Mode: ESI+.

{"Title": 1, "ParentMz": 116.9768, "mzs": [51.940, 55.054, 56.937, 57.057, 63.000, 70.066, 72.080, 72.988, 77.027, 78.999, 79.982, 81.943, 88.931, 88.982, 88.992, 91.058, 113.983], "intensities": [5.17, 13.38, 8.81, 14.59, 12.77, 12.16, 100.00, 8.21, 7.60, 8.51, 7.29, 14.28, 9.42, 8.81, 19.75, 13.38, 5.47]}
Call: Unassigned. It comes off at 28.5 min.

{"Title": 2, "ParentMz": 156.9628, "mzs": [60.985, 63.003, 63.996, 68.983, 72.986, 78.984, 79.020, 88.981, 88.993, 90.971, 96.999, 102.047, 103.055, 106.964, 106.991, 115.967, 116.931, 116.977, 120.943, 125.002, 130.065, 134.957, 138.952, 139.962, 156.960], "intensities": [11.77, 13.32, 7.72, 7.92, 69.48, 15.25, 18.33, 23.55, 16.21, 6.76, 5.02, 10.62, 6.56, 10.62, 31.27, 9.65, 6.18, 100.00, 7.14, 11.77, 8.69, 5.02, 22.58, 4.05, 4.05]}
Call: Unassigned. It comes off at 29.8 min.

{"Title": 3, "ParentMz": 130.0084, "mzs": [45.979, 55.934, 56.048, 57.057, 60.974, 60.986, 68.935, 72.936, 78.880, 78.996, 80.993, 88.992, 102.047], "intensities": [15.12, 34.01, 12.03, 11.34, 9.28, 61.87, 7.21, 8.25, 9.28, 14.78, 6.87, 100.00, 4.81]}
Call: Unknown. It comes off at 28.6 min.

{"Title": 4, "ParentMz": 213.1028, "Z": "1+", "mzs": [111.117, 117.058, 120.954, 126.050, 141.060, 143.060, 150.965, 153.047, 155.061, 169.077, 170.081, 184.154, 185.070, 193.065, 194.957, 195.077, 196.907, 198.080, 199.084, 213.102], "intensities": [5.19, 12.73, 6.75, 7.01, 8.83, 6.23, 8.05, 3.90, 8.83, 53.52, 32.98, 5.19, 4.93, 6.49, 5.19, 6.49, 7.79, 23.90, 7.79, 100.00], "ann": ["", "C8H7N+•", "", "", "", "C9H7N2+ (C4H6O lost)", "", "", "C10H7N2+ (C3H6O lost)", "C11H9N2+ (C2H4O lost)", "", "", "C11H9N2O+ (C2H4 lost)", "", "", "", "", "C12H10N2O+•", "", "C13H13N2O+ precursor"]}
Call: Likely formula C13H12N2O ([M+H]+, ion C13H13N2O+). Confidence 0.93. It comes off at 29.9 min.
Possible structures for C13H12N2O [M+H]+ (probability): Harmine, COc1ccc2c(c1)[nH]c1c(C)nccc12: 43%; 6-Methoxyharman, COc1ccc2[nH]c3c(C)nccc3c2c1: 26%; not listed: 31%

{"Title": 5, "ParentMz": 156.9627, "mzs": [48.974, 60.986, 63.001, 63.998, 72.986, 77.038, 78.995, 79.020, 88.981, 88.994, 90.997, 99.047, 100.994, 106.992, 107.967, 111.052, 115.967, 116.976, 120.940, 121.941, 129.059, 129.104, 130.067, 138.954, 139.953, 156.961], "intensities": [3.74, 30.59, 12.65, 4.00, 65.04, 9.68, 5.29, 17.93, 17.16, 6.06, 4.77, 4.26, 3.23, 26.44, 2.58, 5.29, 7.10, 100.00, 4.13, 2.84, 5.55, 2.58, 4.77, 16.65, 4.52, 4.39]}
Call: Unassigned. It comes off at 29.7 min.

{"Title": 6, "ParentMz": 132.1018, "Z": "1+", "mzs": [53.040, 60.987, 62.980, 86.096, 87.099, 87.915, 90.041, 90.977, 90.991, 104.015], "intensities": [6.71, 8.72, 6.49, 100.00, 20.36, 6.04, 8.50, 12.08, 5.59, 3.36], "ann": ["C4H5+ (C2H9NO2 lost)", "", "", "C5H12N+ (CH2O2 lost)", "", "", "", "", "", ""]}
Call: Likely formula C6H13NO2 ([M+H]+, ion C6H14NO2+). Class: Carboxylic acids and derivatives. Confidence 0.98. It comes off at 29.8 min.
Possible structures for C6H13NO2 [M+H]+ (probability): Isoleucine, CCC(C)C(N)C(=O)O: 13%; Leucine, CC(C)CC(N)C(=O)O: 4%; not listed: 83%

{"Title": 7, "ParentMz": 132.1024, "Z": "1+", "mzs": [57.056, 60.985, 62.982, 63.943, 69.068, 86.096, 88.012, 90.903, 90.987, 92.030, 103.054, 106.922, 116.072, 118.985, 118.994, 119.977, 119.989], "intensities": [3.84, 3.28, 2.81, 2.90, 4.96, 100.00, 14.23, 2.81, 10.96, 4.50, 3.56, 2.72, 2.62, 2.90, 4.40, 3.65, 3.46], "ann": ["", "", "", "", "", "C5H12N+ (CH2O2 lost)", "", "", "", "", "", "", "", "", "", "", ""]}
Call: Likely formula C6H13NO2 ([M+H]+, ion C6H14NO2+). Class: Carboxylic acids and derivatives. Confidence 0.90. It comes off at 29.0 min.
Possible structures for C6H13NO2 [M+H]+ (probability): Leucine, CC(C)CC(N)C(=O)O: 22%; Norleucine, CCCCC(N)C(=O)O: 8%; not listed: 70%

{"Title": 8, "ParentMz": 123.0555, "Z": "1+", "mzs": [51.023, 53.037, 63.008, 72.938, 77.041, 78.035, 79.042, 80.036, 80.049, 81.936, 96.044, 99.951, 105.045, 105.075, 106.030, 123.057], "intensities": [16.61, 14.33, 6.84, 5.54, 9.12, 19.54, 12.71, 4.89, 20.19, 4.89, 15.64, 6.51, 13.02, 11.72, 17.26, 100.00], "ann": ["C4H3+ (C2H4N2O lost)", "", "", "", "", "C5H4N+ (CH3NO lost)", "C5H5N+•", "", "C5H6N+ (HNCO lost)", "", "C5H6NO+ (HCN lost)", "", "C6H5N2+ (H2O lost)", "", "", "C6H7N2O+ precursor"]}
Call: Likely formula C6H6N2O ([M+H]+, ion C6H7N2O+). Confidence 0.95. It comes off at 29.4 min.
Possible structures for C6H6N2O [M+H]+ (probability): Nicotinamide, NC(=O)c1cccnc1: 43%; not listed: 57%

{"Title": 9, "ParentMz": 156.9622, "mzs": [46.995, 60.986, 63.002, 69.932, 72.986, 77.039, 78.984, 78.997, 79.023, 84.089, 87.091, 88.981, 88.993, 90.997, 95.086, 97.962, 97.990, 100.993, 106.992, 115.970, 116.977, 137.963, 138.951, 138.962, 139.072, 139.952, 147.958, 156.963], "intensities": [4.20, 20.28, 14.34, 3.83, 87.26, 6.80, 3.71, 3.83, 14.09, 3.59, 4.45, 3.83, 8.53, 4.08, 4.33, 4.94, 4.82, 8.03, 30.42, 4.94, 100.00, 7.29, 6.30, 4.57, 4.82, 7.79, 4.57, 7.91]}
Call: Unassigned. It comes off at 29.8 min.

{"Title": 10, "ParentMz": 132.1023, "Z": "1+", "mzs": [62.926, 69.070, 71.051, 78.035, 86.096, 88.014, 90.988, 99.044, 104.052, 118.986, 118.993], "intensities": [7.04, 22.30, 15.49, 9.39, 100.00, 3.99, 7.04, 7.98, 7.28, 5.63, 6.81], "ann": ["", "C5H9+ (CH5NO2 lost)", "", "", "C5H12N+ (CH2O2 lost)", "", "", "", "", "", ""]}
Call: Likely formula C6H13NO2 ([M+H]+, ion C6H14NO2+). Class: Carboxylic acids and derivatives. Confidence 0.96. It comes off at 29.8 min.
Possible structures for C6H13NO2 [M+H]+ (probability): Leucine, CC(C)CC(N)C(=O)O: 34%; Isoleucine, CCC(C)C(N)C(=O)O: 9%; Norleucine, CCCCC(N)C(=O)O: 5%; not listed: 52%

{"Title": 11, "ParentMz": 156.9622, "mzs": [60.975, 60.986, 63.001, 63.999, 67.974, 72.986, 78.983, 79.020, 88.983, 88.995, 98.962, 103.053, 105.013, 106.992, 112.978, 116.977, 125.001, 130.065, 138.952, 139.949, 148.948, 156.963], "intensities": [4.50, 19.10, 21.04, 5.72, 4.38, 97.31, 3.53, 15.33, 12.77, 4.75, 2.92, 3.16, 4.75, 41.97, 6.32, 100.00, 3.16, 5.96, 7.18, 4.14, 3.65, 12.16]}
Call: No annotation. It comes off at 29.7 min.

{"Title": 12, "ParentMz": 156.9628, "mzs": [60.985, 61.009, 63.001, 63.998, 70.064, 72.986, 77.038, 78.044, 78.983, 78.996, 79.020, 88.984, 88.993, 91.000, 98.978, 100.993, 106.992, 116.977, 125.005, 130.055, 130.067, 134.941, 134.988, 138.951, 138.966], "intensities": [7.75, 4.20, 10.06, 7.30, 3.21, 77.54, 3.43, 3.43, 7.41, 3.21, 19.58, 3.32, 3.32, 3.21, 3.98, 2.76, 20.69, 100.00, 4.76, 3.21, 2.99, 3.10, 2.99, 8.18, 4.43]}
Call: Unknown. It comes off at 29.8 min.

{"Title": 13, "ParentMz": 132.1021, "Z": "1+", "mzs": [46.986, 69.072, 86.097, 88.013, 88.112, 118.985, 118.996, 132.102], "intensities": [13.98, 9.04, 100.00, 9.86, 9.59, 12.60, 18.91, 9.31], "ann": ["", "", "C5H12N+ (CH2O2 lost)", "", "C5H14N+ (CO2 lost)", "", "", "C6H14NO2+ precursor"]}
Call: Likely formula C6H13NO2 ([M+H]+, ion C6H14NO2+). Class: Carboxylic acids and derivatives. Confidence 0.99. It comes off at 29.6 min.
Possible structures for C6H13NO2 [M+H]+ (probability): Leucine, CC(C)CC(N)C(=O)O: 37%; Norleucine, CCCCC(N)C(=O)O: 8%; not listed: 55%

{"Title": 14, "ParentMz": 213.1028, "Z": "1+", "mzs": [70.066, 77.038, 84.959, 93.056, 95.084, 97.074, 115.055, 116.047, 122.950, 123.965, 125.987, 138.964, 142.065, 143.076, 144.068, 144.080, 156.158, 157.076, 167.962, 168.068, 169.075, 170.083, 194.911, 198.082, 213.104], "intensities": [9.43, 9.65, 13.38, 8.77, 8.99, 8.55, 5.04, 8.77, 3.95, 4.39, 15.78, 4.61, 6.80, 5.70, 5.26, 8.99, 4.82, 4.61, 6.80, 5.48, 100.00, 37.28, 4.61, 8.33, 79.15], "ann": ["C4H8N+", "C6H5+", "", "", "", "", "", "", "", "", "", "", "C10H8N+ (C3H5NO lost)", "", "", "C10H10N+ (C3H3NO lost)", "", "C10H9N2+ (C3H4O lost)", "", "", "C11H9N2+ (C2H4O lost)", "", "", "", "C13H13N2O+ precursor"]}
Call: Likely formula C13H12N2O ([M+H]+, ion C13H13N2O+). Confidence 0.95. It comes off at 28.6 min.
Possible structures for C13H12N2O [M+H]+ (probability): Harmine, COc1ccc2c(c1)[nH]c1c(C)nccc12: 43%; 6-Methoxyharman, COc1ccc2[nH]c3c(C)nccc3c2c1: 10%; 7-methoxy-1-methyl-5H-pyrido[4,3-b]indole, COc1ccc2c(c1)[nH]c1ccnc(C)c12: 4%; not listed: 43%

{"Title": 15, "ParentMz": 132.1020, "Z": "1+", "mzs": [62.982, 69.070, 72.939, 80.992, 85.064, 86.059, 86.096, 87.099, 88.014, 90.980, 90.988, 106.069, 108.986, 117.994, 118.983, 118.997], "intensities": [6.37, 4.17, 5.64, 15.44, 8.33, 9.56, 100.00, 4.66, 11.52, 17.90, 23.78, 7.60, 6.86, 6.37, 6.13, 5.39], "ann": ["", "C5H9+ (CH5NO2 lost)", "", "", "C5H9O+ (CH5NO lost)", "", "C5H12N+ (CH2O2 lost)", "", "", "", "", "", "", "", "", ""]}
Call: Likely formula C6H13NO2 ([M+H]+, ion C6H14NO2+). Class: Carboxylic acids and derivatives. Confidence 0.96. It comes off at 28.9 min.
Possible structures for C6H13NO2 [M+H]+ (probability): Leucine, CC(C)CC(N)C(=O)O: 7%; Isoleucine, CCC(C)C(N)C(=O)O: 5%; not listed: 88%

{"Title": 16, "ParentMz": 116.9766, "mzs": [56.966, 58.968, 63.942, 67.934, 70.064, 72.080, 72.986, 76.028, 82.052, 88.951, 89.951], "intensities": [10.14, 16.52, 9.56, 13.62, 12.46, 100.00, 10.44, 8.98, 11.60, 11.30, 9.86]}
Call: Unassigned. It comes off at 29.4 min.

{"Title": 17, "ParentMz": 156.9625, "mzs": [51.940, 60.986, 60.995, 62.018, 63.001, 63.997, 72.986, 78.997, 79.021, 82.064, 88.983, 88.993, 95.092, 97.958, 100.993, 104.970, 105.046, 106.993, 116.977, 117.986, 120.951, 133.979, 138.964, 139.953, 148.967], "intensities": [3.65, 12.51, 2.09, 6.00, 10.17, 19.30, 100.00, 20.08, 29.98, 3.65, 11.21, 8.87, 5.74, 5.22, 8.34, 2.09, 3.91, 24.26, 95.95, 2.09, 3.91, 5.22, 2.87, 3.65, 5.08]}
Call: No confident match or formula. It comes off at 29.8 min.

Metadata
Species: Pseudomonas aeruginosa
Instrument: timsTOF Pro
Study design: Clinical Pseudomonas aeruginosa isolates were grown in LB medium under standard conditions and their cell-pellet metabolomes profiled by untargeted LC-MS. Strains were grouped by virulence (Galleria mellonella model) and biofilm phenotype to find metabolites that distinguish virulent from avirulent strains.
Sample metadata: method: reversed-phase C18 LC-MS, ESI positive, timsTOF Pro; time: grown to OD600 about 2; strain: isolate MHH16563; medium: LB medium; extract: methanol; material: bacterial cell pellet
Dataset: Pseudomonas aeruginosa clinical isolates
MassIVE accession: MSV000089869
